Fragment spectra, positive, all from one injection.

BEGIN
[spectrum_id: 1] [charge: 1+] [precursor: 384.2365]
* ion 74.071: 9
* ion 81.070: 3
* ion 93.070: 4 (C7H9+)
* ion 95.086: 5 (C7H11+)
* ion 109.101: 3
* ion 121.101: 4 (C9H13+)
* ion 135.117: 3
* ion 219.174: 12 (C15H23O+ loss of C5H11NO5)
* ion 236.201: 4 (C15H26NO+ loss of C5H8O5)
* ion 248.201: 17 (C16H26NO+ loss of C4H8O5)
* ion 249.185: 3
* ion 254.211: 17 (C15H28NO2+ loss of C5H6O4)
* ion 266.211: 100 (C16H28NO2+ loss of C4H6O4)
* ion 293.211: 3
* ion 318.207: 6 (C19H28NO3+ loss of CH6O3)
* ion 336.216: 7 (C19H30NO4+ loss of CH4O2)
* ion 348.216: 6 (C20H30NO4+ loss of 2 H2O)
* ion 366.229: 4
END
Best ion formula, uncertain: C20H34NO6+. Estimated probability 0.76. RT 280 s.

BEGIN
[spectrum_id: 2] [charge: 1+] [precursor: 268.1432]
* ion 144.081: 20 (C10H10N+ loss of C6H8N2O)
* ion 163.112: 2
* ion 170.096: 2
* ion 171.092: 3
* ion 173.097: 2
* ion 191.107: 6
* ion 225.140: 2
* ion 251.118: 100 (C16H15N2O+ loss of NH3)
* ion 268.144: 76 (precursor)
END
Composition C16H18N3O+; not identified further. Estimated probability 0.98. RT 281 s.

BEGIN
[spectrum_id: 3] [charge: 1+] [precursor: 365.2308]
* ion 81.070: 6 (C6H9+)
* ion 105.070: 8 (C8H9+)
* ion 119.086: 6 (C9H11+)
* ion 126.022: 7
* ion 133.101: 6 (C10H13+)
* ion 138.055: 7
* ion 145.101: 6 (C11H13+)
* ion 147.117: 21 (C11H15+)
* ion 149.133: 7 (C11H17+)
* ion 175.111: 7 (C12H15O+ loss of C9H18O4)
* ion 251.180: 26 (C19H23+ loss of C2H10O5)
* ion 269.190: 100 (C19H25O+ loss of C2H8O4)
* ion 281.189: 6
* ion 293.187: 11
* ion 311.200: 20 (C21H27O2+ loss of 3 H2O)
* ion 329.211: 97 (C21H29O3+ loss of 2 H2O)
* ion 347.182: 9
* ion 347.221: 78 (C21H31O4+ loss of H2O)
END
Composition C21H33O5+; not identified further. Class: Steroids and steroid derivatives. Estimated probability 1.00. RT 281 s.

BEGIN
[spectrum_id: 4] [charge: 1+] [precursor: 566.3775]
* ion 70.065: 7
* ion 113.071: 9 (C5H9N2O+)
* ion 115.087: 29 (C5H11N2O+)
* ion 159.076: 52 (C6H11N2O3+ (*C(CCCNC(N)=O)C(=O)O))
* ion 159.117: 6 (C12H15+)
* ion 176.103: 11 (C6H14N3O3+ (*NC(CCCNC(N)=O)C(=O)O))
* ion 199.148: 6 (C15H19+)
* ion 209.132: 17 (C16H17+)
* ion 213.164: 10 (C16H21+)
* ion 227.144: 9 (C16H19O+)
* ion 227.178: 7
* ion 241.118: 15 (C11H17N2O4+)
* ion 319.242: 42
* ion 337.252: 100
* ion 451.332: 6 (C29H43N2O2+ loss of CH9NO5)
* ion 469.342: 17 (C29H45N2O3+ loss of CH7NO4)
* ion 495.321: 100 (C30H43N2O4+ loss of H9NO3)
* ion 513.332: 6 (C30H45N2O5+ loss of 2 H2O + NH3)
END
Level 2: Citrulline-CA | C30H51N3O7 | [M+H]+ | CC(CCC(=O)NC(CCCNC(N)=O)C(=O)O)C1CCC2C3C(O)CC4CC(O)CCC4(C)C3CC(O)C12C. RT 281 s.

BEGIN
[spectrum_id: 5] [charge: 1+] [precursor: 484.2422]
* ion 126.022: 4
* ion 152.070: 3
* ion 166.086: 9 (C9H12NO2+)
* ion 180.102: 12 (C10H14NO2+)
* ion 194.081: 3
* ion 303.171: 2
* ion 331.165: 21 (C18H23N2O4+ loss of C8H11NO2)
* ion 341.149: 2
* ion 359.160: 100 (C19H23N2O5+ loss of C7H11NO)
* ion 360.162: 2
END
Ion C26H34N3O6+, likely [M+H]+ of C26H33N3O6; structure open. Estimated probability 0.93. RT 282 s.

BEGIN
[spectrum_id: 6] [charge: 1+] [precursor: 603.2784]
* ion 122.060: 6 (C7H8NO+)
* ion 180.102: 100 (C10H14NO2+)
* ion 192.102: 3
* ion 243.112: 3
* ion 255.112: 6 (C15H15N2O2+)
* ion 283.108: 2
* ion 285.123: 21 (C16H17N2O3+)
* ion 288.064: 7
* ion 299.138: 6 (C17H19N2O3+)
* ion 300.142: 4
* ion 301.118: 35 (C16H17N2O4+)
* ion 301.154: 33 (C17H21N2O3+)
* ion 303.133: 6 (C16H19N2O4+)
* ion 317.222: 4
* ion 345.216: 2
* ion 462.201: 3
* ion 480.213: 9 (C26H30N3O6+ loss of C7H9NO)
END
Ion C33H39N4O7+, likely [M+H]+ of C33H38N4O7; structure open. Class: Tetrapyrroles and derivatives. Estimated probability 0.95. RT 282 s.

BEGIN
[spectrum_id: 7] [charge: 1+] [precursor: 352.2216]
* ion 76.039: 10 (C2H6NO2+)
* ion 123.055: 100 (C6H7N2O+)
* ion 124.039: 7 (C6H6NO2+)
* ion 135.055: 3
* ion 139.050: 3
* ion 155.143: 2
* ion 163.050: 3
* ion 181.061: 42 (C8H9N2O3+ loss of C10H21NO)
* ion 251.175: 11 (C14H23N2O2+ loss of C4H7NO2)
* ion 335.196: 3
END
Ion C18H30N3O4+, likely [M+H]+ of C18H29N3O4; structure open. Estimated probability 0.80. RT 283 s.

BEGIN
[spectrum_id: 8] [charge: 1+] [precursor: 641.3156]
* ion 124.076: 14 (C7H10NO+)
* ion 162.091: 4
* ion 166.086: 5 (C9H12NO2+)
* ion 180.102: 100 (C10H14NO2+)
* ion 206.081: 9 (C11H12NO3+)
* ion 208.097: 21 (C11H14NO3+)
* ion 219.113: 5 (C12H15N2O2+)
* ion 262.107: 7 (C14H16NO4+)
* ion 273.124: 5
* ion 280.118: 21 (C14H18NO5+)
* ion 290.103: 3
* ion 293.149: 10 (C15H21N2O4+)
* ion 301.154: 6 (C17H21N2O3+)
* ion 302.157: 4
* ion 303.170: 22 (C17H23N2O3+)
* ion 306.095: 4
* ion 308.112: 28 (C15H18NO6+)
* ion 398.207: 36 (C22H28N3O4+)
END
Composition C33H45N4O9+; not identified further. This ion alone may not settle the call. Estimated probability 0.92. RT 283 s.

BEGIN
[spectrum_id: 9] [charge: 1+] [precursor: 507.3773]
* ion 70.065: 7 (C4H8N+)
* ion 115.087: 100 (C5H11N2O+)
* ion 116.071: 5 (C5H10NO2+)
* ion 125.096: 3
* ion 133.097: 8 (C5H13N2O2+)
* ion 229.158: 3
* ion 321.257: 14
* ion 339.268: 27
* ion 435.339: 3
* ion 453.347: 23 (C29H45N2O2+ loss of 3 H2O)
* ion 471.358: 17 (C29H47N2O3+ loss of 2 H2O)
* ion 489.368: 26 (C29H49N2O4+ loss of H2O)
* ion 507.380: 18 (precursor)
END
Ion C29H51N2O5+, likely [M+H]+ of C29H50N2O5; structure open. Estimated probability 0.99. RT 284 s.
Ranked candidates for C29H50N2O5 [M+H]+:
- Ornithine-DCA, CC(CCC(=O)NC(CCCN)C(=O)O)C1CCC2C3CCC4CC(O)CCC4(C)C3CC(O)C12C (in silico), p=0.09
- CC(CCC(=O)NCCCC(N)C(=O)O)C1CCC2C3C(O)CC4CC(O)CCC4(C)C3CCC12C (in silico), p=0.03
- CC(CCC(=O)NCCCC(N)C(=O)O)C1CCC2C3CC(O)C4CC(O)CCC4(C)C3CCC12C (in silico), p=0.03
- other, p=0.85

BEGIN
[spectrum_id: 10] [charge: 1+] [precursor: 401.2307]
* ion 67.054: 37 (C5H7+)
* ion 81.070: 100 (C6H9+)
* ion 83.085: 30 (C6H11+)
* ion 93.070: 31 (C7H9+)
* ion 111.080: 84 (C7H11O+)
* ion 123.117: 76 (C9H15+)
* ion 155.085: 69 (C12H11+)
* ion 169.101: 39 (C13H13+)
* ion 197.096: 38 (C14H13O+)
* ion 201.091: 43 (C13H13O2+)
* ion 215.106: 70 (C14H15O2+ loss of C10H18O3)
* ion 225.091: 44 (C15H13O2+ loss of C9H20O3)
* ion 243.101: 74 (C15H15O3+ loss of C9H18O2)
* ion 255.138: 60 (C17H19O2+ loss of C7H14O3)
* ion 261.112: 70 (C15H17O4+ loss of C9H16O)
* ion 273.148: 82 (C17H21O3+ loss of C7H12O2)
* ion 383.221: 55 (C24H31O4+ loss of H2O)
* ion 401.234: 30 (precursor)
END
Composition C24H33O5+; not identified further. Estimated probability 0.99. RT 285 s.

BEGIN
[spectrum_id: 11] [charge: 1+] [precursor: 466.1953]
* ion 163.087: 31 (C9H11N2O+)
* ion 239.119: 9
* ion 285.123: 54 (C16H17N2O3+ loss of C9H11NO3)
* ion 297.123: 18 (C17H17N2O3+ loss of C8H11NO3)
* ion 304.117: 69 (C16H18NO5+ loss of C9H10N2O)
* ion 319.128: 18 (C16H19N2O5+ loss of C9H9NO)
* ion 331.128: 8 (C17H19N2O5+ loss of C8H9NO)
* ion 343.128: 13 (C18H19N2O5+ loss of C7H9NO)
* ion 388.167: 8
* ion 389.148: 19 (C23H21N2O4+ loss of C2H7NO2)
* ion 391.153: 11 (C24H23O5+ loss of CH5N3O)
* ion 392.159: 10 (C22H22N3O4+ loss of C3H6O2)
* ion 393.167: 16
* ion 406.176: 71 (C23H24N3O4+ loss of C2H4O2)
* ion 448.187: 8 (C25H26N3O5+ loss of H2O)
* ion 449.169: 8 (C25H25N2O6+ loss of NH3)
* ion 451.172: 20 (C24H25N3O6+•)
* ion 466.197: 100 (precursor)
END
Ion C25H28N3O6+, likely [M+H]+ of C25H27N3O6; structure open. Class: Tetrapyrroles and derivatives. Estimated probability 0.96. RT 286 s.
Ranked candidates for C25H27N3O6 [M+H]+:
- Uroerythrin, C=CC1=C(C)C(=O)N=C1C=c1[nH]c(=Cc2[nH]c(O)c(C)c2CCC(=O)O)c(CCC(=O)O)c1C, p=0.29
- C=CC1=C(C)C(=Cc2[nH]c(C=C3NC(=O)C(C)=C3CCC(=O)O)c(CCC(=O)O)c2C)NC1=O, p=0.25
- other, p=0.46

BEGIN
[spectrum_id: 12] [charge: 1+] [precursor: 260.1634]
* ion 91.054: 8 (C7H7+ loss of C9H15NO2)
* ion 102.055: 11 (C4H8NO2+ loss of C12H14)
* ion 116.071: 31 (C5H10NO2+ loss of C11H12)
* ion 142.123: 100 (C8H16NO+ loss of C8H6O)
* ion 260.165: 4 (precursor)
END
Composition C16H22NO2+; not identified further. Estimated probability 0.98. RT 288 s.

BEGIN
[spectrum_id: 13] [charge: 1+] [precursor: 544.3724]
* ion 142.123: 15 (C8H16NO+)
* ion 170.092: 9 (C7H12N3O2+)
* ion 464.365: 3
* ion 508.353: 58 (C31H46N3O3+ loss of 2 H2O)
* ion 526.363: 100 (C31H48N3O4+ loss of H2O)
* ion 544.374: 87 (precursor)
END
Ion C31H50N3O5+, likely [M+H]+ of C31H49N3O5; structure open. Class: Steroids and steroid derivatives. Estimated probability 0.97. RT 288 s.
Ranked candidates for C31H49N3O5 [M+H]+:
- CC(CCC(=O)O)C1CCC2C3C(O)CC4CC(NC(Cc5cncn5C)C(=O)O)CCC4(C)C3CCC12C, p=0.19
- CC(CCC(=O)NC(Cc1cncn1C)C(=O)O)C1CCC2C3CCC4CC(O)CCC4(C)C3CC(O)C12C (in silico), p=0.10
- CC(CCC(=O)NC(Cc1cncn1C)C(=O)O)C1CCC2C3C(O)CC4CC(O)CCC4(C)C3CCC12C (in silico), p=0.07
- other, p=0.64

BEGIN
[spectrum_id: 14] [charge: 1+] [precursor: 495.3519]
* ion 90.055: 3
* ion 109.076: 4 (C6H9N2+)
* ion 124.087: 5 (C6H10N3+)
* ion 126.102: 6 (C6H12N3+)
* ion 153.066: 2
* ion 170.092: 55 (C7H12N3O2+)
* ion 180.113: 4 (C9H14N3O+)
* ion 197.140: 15 (C9H17N4O+)
* ion 206.092: 3
* ion 224.103: 12 (C10H14N3O3+)
* ion 241.129: 77 (C10H17N4O3+)
* ion 433.353: 9 (C25H45N4O2+ loss of CH2O3)
* ion 459.332: 3
* ion 477.343: 100 (C26H45N4O4+ loss of H2O)
* ion 495.357: 57 (precursor)
END
Ion C26H47N4O5+, likely [M+H]+ of C26H46N4O5; structure open. Estimated probability 0.96. RT 288 s.
Ranked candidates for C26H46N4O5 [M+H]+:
- CCCCCCCCCCCCCC(O)CC(=O)NCCC(=O)NC(Cc1cncn1C)C(=O)O (in silico), p=0.06
- Cn1cncc1CC(NC(=O)CCNC(=O)CCCCCCCCCCCCCCCO)C(=O)O (in silico), p=0.04
- other, p=0.90

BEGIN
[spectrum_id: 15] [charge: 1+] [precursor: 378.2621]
* ion 70.065: 16 (C4H8N+)
* ion 81.070: 34 (C6H9+)
* ion 93.070: 7 (C7H9+)
* ion 95.085: 10 (C7H11+)
* ion 107.086: 6 (C8H11+)
* ion 109.101: 6 (C8H13+)
* ion 116.071: 100 (C5H10NO2+)
* ion 121.101: 10 (C9H13+)
* ion 126.022: 8
* ion 127.075: 14 (C7H11O2+)
* ion 133.101: 11 (C10H13+)
* ion 135.117: 17 (C10H15+)
* ion 149.133: 11 (C11H17+)
* ion 157.101: 9 (C12H13+)
* ion 159.117: 8 (C12H15+)
* ion 177.128: 9 (C12H17O+)
* ion 281.226: 12 (C21H29+ loss of CH7NO4)
* ion 360.215: 7
END
Composition C22H36NO4+; not identified further. Estimated probability 1.00. RT 289 s.

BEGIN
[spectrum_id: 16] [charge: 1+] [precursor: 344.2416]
* ion 62.060: 50 (C2H8NO+)
* ion 86.060: 6 (C4H8NO+)
* ion 88.039: 6 (C3H6NO2+)
* ion 93.070: 3
* ion 119.085: 3
* ion 121.101: 5 (C9H13+)
* ion 131.086: 3
* ion 135.116: 4
* ion 145.101: 7 (C11H13+ loss of C7H21NO5)
* ion 163.112: 3
* ion 187.148: 5 (C14H19+ loss of C4H15NO5)
* ion 201.164: 5 (C15H21+ loss of C3H13NO5)
* ion 211.148: 7 (C16H19+ loss of C2H15NO5)
* ion 229.158: 4
* ion 247.169: 4 (C16H23O2+ loss of C2H11NO3)
* ion 290.211: 48 (C18H28NO2+ loss of 3 H2O)
* ion 308.222: 100 (C18H30NO3+ loss of 2 H2O)
* ion 326.232: 11 (C18H32NO4+ loss of H2O)
END
Ion C18H34NO5+, likely [M+H]+ of C18H33NO5; structure open. Estimated probability 0.94. RT 289 s.

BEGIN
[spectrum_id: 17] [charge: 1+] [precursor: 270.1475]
* ion 69.070: 2
* ion 81.070: 4
* ion 83.086: 2
* ion 90.055: 2
* ion 95.086: 3
* ion 105.070: 18 (C8H9+ loss of C9H11NO2)
* ion 109.101: 2
* ion 121.065: 100 (C8H9O+ loss of C9H11NO)
* ion 121.101: 2
* ion 138.091: 28 (C8H12NO+ loss of C9H8O)
* ion 147.117: 3
* ion 155.070: 5
* ion 164.143: 2
* ion 192.138: 4
* ion 210.148: 7
* ion 252.141: 7
END
Tentative: FA 9:4 amide of tyramine (C17H19NO2, [M+H]+). (N-acyl amide). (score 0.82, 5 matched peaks). RT 290 s.

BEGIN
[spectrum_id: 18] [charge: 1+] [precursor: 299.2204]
* ion 55.055: 22 (C4H7+)
* ion 57.034: 15 (C3H5O+)
* ion 67.054: 36 (C5H7+)
* ion 69.070: 42 (C5H9+)
* ion 81.070: 64 (C6H9+)
* ion 83.085: 45 (C6H11+)
* ion 93.070: 11 (C7H9+)
* ion 95.085: 100 (C7H11+)
* ion 97.101: 58 (C7H13+)
* ion 107.086: 16 (C8H11+ loss of C9H20O4)
* ion 109.101: 64 (C8H13+ loss of C9H18O4)
* ion 119.086: 13 (C9H11+ loss of C8H20O4)
* ion 121.101: 20 (C9H13+ loss of C8H18O4)
* ion 123.117: 34 (C9H15+ loss of C8H16O4)
* ion 133.101: 18 (C10H13+ loss of C7H18O4)
* ion 147.117: 14 (C11H15+ loss of C6H16O4)
* ion 189.164: 22 (C14H21+ loss of C3H10O4)
* ion 299.220: 41 (precursor)
END
Ion C17H31O4+, likely [M+H]+ of C17H30O4; structure open. Estimated probability 0.80. RT 291 s.

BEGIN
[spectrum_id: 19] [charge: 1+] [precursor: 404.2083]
* ion 81.070: 13 (C6H9+)
* ion 95.086: 16 (C7H11+)
* ion 107.085: 19 (C8H11+)
* ion 121.101: 16 (C9H13+)
* ion 123.117: 23 (C9H15+)
* ion 126.022: 81 (C2H8NO3S+)
* ion 145.101: 21 (C11H13+)
* ion 149.096: 44 (C10H13O+)
* ion 163.112: 25 (C11H15O+)
* ion 165.127: 18 (C11H17O+)
* ion 167.107: 28 (C10H15O2+)
* ion 201.163: 15 (C15H21+)
* ion 215.179: 29 (C16H23+ loss of C3H11NO6S)
* ion 225.163: 25 (C17H21+ loss of C2H13NO6S)
* ion 233.189: 15 (C16H25O+ loss of C3H9NO5S)
* ion 243.174: 69 (C17H23O+ loss of C2H11NO5S)
* ion 261.185: 100 (C17H25O2+ loss of C2H9NO4S)
* ion 279.195: 29 (C17H27O3+ loss of C2H7NO3S)
END
Ion C19H34NO6S+, likely [M+H]+ of C19H33NO6S; structure open. Estimated probability 0.76. RT 291 s.

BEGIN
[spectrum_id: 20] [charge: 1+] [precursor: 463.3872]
* ion 72.081: 13 (C4H10N+)
* ion 89.107: 3
* ion 128.107: 2
* ion 321.258: 3
* ion 339.269: 2
* ion 410.341: 23 (C28H44NO+ loss of 2 H2O + NH3)
* ion 427.368: 94 (C28H47N2O+ loss of 2 H2O)
* ion 428.351: 12 (C28H46NO2+ loss of H2O + NH3)
* ion 445.378: 100 (C28H49N2O2+ loss of H2O)
* ion 463.389: 65 (precursor)
END
Ion C28H51N2O3+, likely [M+H]+ of C28H50N2O3; structure open. Class: Steroids and steroid derivatives. Estimated probability 0.98. RT 292 s.

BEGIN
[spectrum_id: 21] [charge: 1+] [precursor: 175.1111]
* ion 67.054: 3 (C5H7+ loss of C7H8O)
* ion 81.070: 2 (C6H9+ loss of C6H6O)
* ion 91.054: 6 (C7H7+ loss of C5H8O)
* ion 93.070: 2 (C7H9+ loss of C5H6O)
* ion 97.065: 2 (C6H9O+ loss of C6H6)
* ion 105.070: 4 (C8H9+ loss of C4H6O)
* ion 119.085: 8 (C9H11+ loss of C3H4O)
* ion 129.070: 6 (C10H9+ loss of C2H6O)
* ion 130.065: 1
* ion 131.085: 3 (C10H11+ loss of C2H4O)
* ion 133.101: 6 (C10H13+ loss of C2H2O)
* ion 134.060: 12
* ion 143.065: 2
* ion 147.117: 9 (C11H15+ loss of CO)
* ion 152.071: 13
* ion 157.101: 24 (C12H13+ loss of H2O)
* ion 161.076: 2
* ion 175.112: 100 (precursor)
END
Composition C12H15O+; not identified further. May be an in-source fragment. Estimated probability 1.00. RT 293 s.

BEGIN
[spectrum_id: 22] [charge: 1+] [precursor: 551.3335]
* ion 60.081: 30 (C3H10N+)
* ion 81.070: 5 (C6H9+)
* ion 85.028: 48 (C4H5O2+)
* ion 95.085: 4
* ion 123.117: 4
* ion 126.022: 50 (C2H8NO3S+)
* ion 144.102: 25 (C7H14NO2+)
* ion 219.209: 8
* ion 237.221: 11 (C16H29O+)
* ion 265.216: 9 (C17H29O2+)
* ion 301.238: 59 (C17H33O4+)
* ion 339.261: 4
* ion 372.218: 18
* ion 390.230: 9 (C19H36NO5S+ loss of C7H15NO3)
* ion 413.263: 5
* ion 425.337: 26 (C24H45N2O4+ loss of C2H6O4S)
* ion 426.321: 100 (C24H44NO5+ loss of C2H7NO3S)
* ion 551.339: 40 (precursor)
END
Ion C26H51N2O8S+, likely [M+H]+ of C26H50N2O8S; structure open. Class: Fatty Acyls. Estimated probability 0.91. RT 293 s.
Ranked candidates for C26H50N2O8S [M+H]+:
- C[N+](C)(C)CC(CC(=O)[O-])OC(=O)CCCCCCCCCCCCCCCC(=O)NCCS(=O)(=O)O (in silico), p=0.20
- other, p=0.80

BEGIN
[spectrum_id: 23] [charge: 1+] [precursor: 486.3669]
* ion 95.060: 7 (C5H7N2+)
* ion 112.087: 23 (C5H10N3+)
* ion 432.335: 3
* ion 450.347: 59 (C29H44N3O+ loss of 2 H2O)
* ion 468.358: 99 (C29H46N3O2+ loss of H2O)
* ion 486.369: 100 (precursor)
END
Ion C29H48N3O3+, likely [M+H]+ of C29H47N3O3; structure open. Estimated probability 1.00. RT 293 s.

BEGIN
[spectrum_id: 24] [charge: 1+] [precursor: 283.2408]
* ion 81.070: 8 (C6H9+)
* ion 95.085: 13 (C7H11+ loss of C14H20)
* ion 107.085: 7 (C8H11+ loss of C13H20)
* ion 109.101: 7 (C8H13+ loss of C13H18)
* ion 121.101: 9 (C9H13+ loss of C12H18)
* ion 133.101: 8 (C10H13+ loss of C11H18)
* ion 135.117: 18 (C10H15+ loss of C11H16)
* ion 145.101: 8 (C11H13+ loss of C10H18)
* ion 147.117: 7 (C11H15+ loss of C10H16)
* ion 149.132: 8 (C11H17+ loss of C10H14)
* ion 159.117: 8 (C12H15+ loss of C9H16)
* ion 161.132: 9 (C12H17+ loss of C9H14)
* ion 173.132: 7 (C13H17+ loss of C8H14)
* ion 175.148: 15 (C13H19+ loss of C8H12)
* ion 187.148: 12 (C14H19+ loss of C7H12)
* ion 189.164: 32 (C14H21+ loss of C7H10)
* ion 201.164: 12 (C15H21+ loss of C6H10)
* ion 283.242: 100 (precursor)
END
Composition C21H31+; not identified further. Estimated probability 0.95. RT 294 s.
Ranked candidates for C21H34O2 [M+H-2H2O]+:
- C=CC1CCC2C3C(O)CC4CC(O)CCC4(C)C3CCC12C, p=0.13
- C=CC1CCC2C3CCC4CC(O)CCC4(C)C3CC(O)C12C, p=0.09
- other, p=0.78

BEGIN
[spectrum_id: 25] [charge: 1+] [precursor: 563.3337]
* ion 60.081: 30 (C3H10N+)
* ion 81.070: 8 (C6H9+)
* ion 85.028: 45 (C4H5O2+)
* ion 121.101: 28 (C9H13+)
* ion 126.022: 72 (C2H8NO3S+)
* ion 135.117: 24 (C10H15+)
* ion 144.102: 34 (C7H14NO2+)
* ion 149.133: 8 (C11H17+)
* ion 162.112: 10 (C7H16NO3+)
* ion 241.195: 7 (C18H25+)
* ion 259.206: 9 (C18H27O+)
* ion 277.216: 48 (C18H29O2+)
* ion 361.236: 7
* ion 379.247: 8 (C22H35O5+ loss of C5H16N2O3S)
* ion 384.220: 10 (C20H34NO4S+ loss of C7H17NO4)
* ion 437.337: 22 (C25H45N2O4+ loss of C2H6O4S)
* ion 438.321: 100 (C25H44NO5+ loss of C2H7NO3S)
* ion 563.335: 28 (precursor)
END
Ion C27H51N2O8S+, likely [M+H]+ of C27H50N2O8S; structure open. Estimated probability 0.93. RT 296 s.
Ranked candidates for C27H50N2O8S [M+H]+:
- C[N+](C)(C)CC(CC(=O)[O-])OC(=O)CCCCCCCC=CCCCCCCCC(=O)NCCS(=O)(=O)O (in silico), p=0.19
- other, p=0.81

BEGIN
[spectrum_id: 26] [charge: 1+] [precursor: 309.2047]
* ion 71.086: 87 (C5H11+)
* ion 93.070: 17 (C7H9+)
* ion 99.080: 88 (C6H11O+)
* ion 117.070: 77 (C9H9+ loss of C9H20O4)
* ion 119.086: 20
* ion 129.070: 21 (C10H9+ loss of C8H20O4)
* ion 131.086: 64 (C10H11+ loss of C8H18O4)
* ion 133.101: 24 (C10H13+ loss of C8H16O4)
* ion 147.080: 16 (C10H11O+ loss of C8H18O3)
* ion 147.117: 22 (C11H15+ loss of C7H14O4)
* ion 157.101: 41 (C12H13+ loss of C6H16O4)
* ion 159.080: 67 (C11H11O+ loss of C7H18O3)
* ion 175.112: 51 (C12H15O+ loss of C6H14O3)
* ion 177.091: 100 (C11H13O2+ loss of C7H16O2)
* ion 245.190: 19 (C17H25O+ loss of CH2O2 + H2O)
* ion 255.175: 21 (C18H23O+ loss of 3 H2O)
* ion 273.185: 39 (C18H25O2+ loss of 2 H2O)
* ion 291.195: 19 (C18H27O3+ loss of H2O)
END
Level 3: related to the [M+H]+ ion of PGB1, CCCCCC(O)C=CC1=C(CCCCCCC(=O)O)C(=O)CC1, with -C2H4 (-28.0313 Da). That gives C18H28O4 ([M+H]+). The scaffold is a hypothesis. RT 297 s.

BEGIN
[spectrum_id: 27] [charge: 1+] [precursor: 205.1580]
* ion 91.054: 6 (C7H7+ loss of C7H14O)
* ion 93.070: 6 (C7H9+ loss of C7H12O)
* ion 107.085: 6 (C8H11+ loss of C6H10O)
* ion 113.964: 10
* ion 121.065: 18 (C8H9O+ loss of C6H12)
* ion 121.101: 15 (C9H13+ loss of C5H8O)
* ion 123.955: 9
* ion 131.086: 10 (C10H11+ loss of C4H10O)
* ion 135.080: 9 (C9H11O+ loss of C5H10)
* ion 145.101: 15 (C11H13+ loss of C3H8O)
* ion 149.096: 14 (C10H13O+ loss of C4H8)
* ion 159.117: 11 (C12H15+ loss of C2H6O)
* ion 161.132: 9 (C12H17+ loss of C2H4O)
* ion 163.018: 7
* ion 169.101: 9
* ion 187.112: 16
* ion 187.148: 26 (C14H19+ loss of H2O)
* ion 205.159: 100 (precursor)
END
Composition C14H21O+; not identified further. Estimated probability 1.00. RT 299 s.

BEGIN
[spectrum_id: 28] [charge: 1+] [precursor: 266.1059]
* ion 69.070: 24 (C5H9+ loss of C6H7N5OS)
* ion 198.044: 100 (C6H8N5OS+ loss of C5H8)
* ion 210.044: 65 (C7H8N5OS+ loss of C4H8)
* ion 266.107: 22 (precursor)
END
Ion C11H16N5OS+, likely [M+H]+ of C11H15N5OS; structure open. Estimated probability 0.97. RT 302 s.
Ranked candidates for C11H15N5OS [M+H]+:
- CSc1nc(NCC=C(C)C)c2[nH]c(=O)[nH]c2n1 (in silico), p=0.14
- other, p=0.86

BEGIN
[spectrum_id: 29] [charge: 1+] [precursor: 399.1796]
* ion 81.070: 8 (C6H9+)
* ion 95.086: 7 (C7H11+)
* ion 107.086: 5 (C8H11+)
* ion 109.101: 6 (C8H13+)
* ion 126.022: 7
* ion 133.102: 5 (C10H13+)
* ion 135.117: 3
* ion 145.101: 6 (C11H13+)
* ion 147.117: 5 (C11H15+)
* ion 159.117: 5 (C12H15+)
* ion 195.099: 100 (C9H16NaO3+)
* ion 235.130: 27 (C12H20NaO3+ loss of C6H12O3S)
* ion 299.198: 5
* ion 301.214: 63 (C18H30NaO2+ loss of H2O4S)
* ion 317.209: 20 (C18H30NaO3+ loss of H2O3S)
* ion 319.225: 31 (C18H32NaO3+ loss of SO3)
* ion 335.221: 15
* ion 381.278: 7
END
Ion C18H32NaO6S+, likely [M+Na]+ of C18H32O6S; structure open. Estimated probability 0.93. RT 303 s.

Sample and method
Sample origin: Panthera tigris
Acquired on: Q Exactive
Sample: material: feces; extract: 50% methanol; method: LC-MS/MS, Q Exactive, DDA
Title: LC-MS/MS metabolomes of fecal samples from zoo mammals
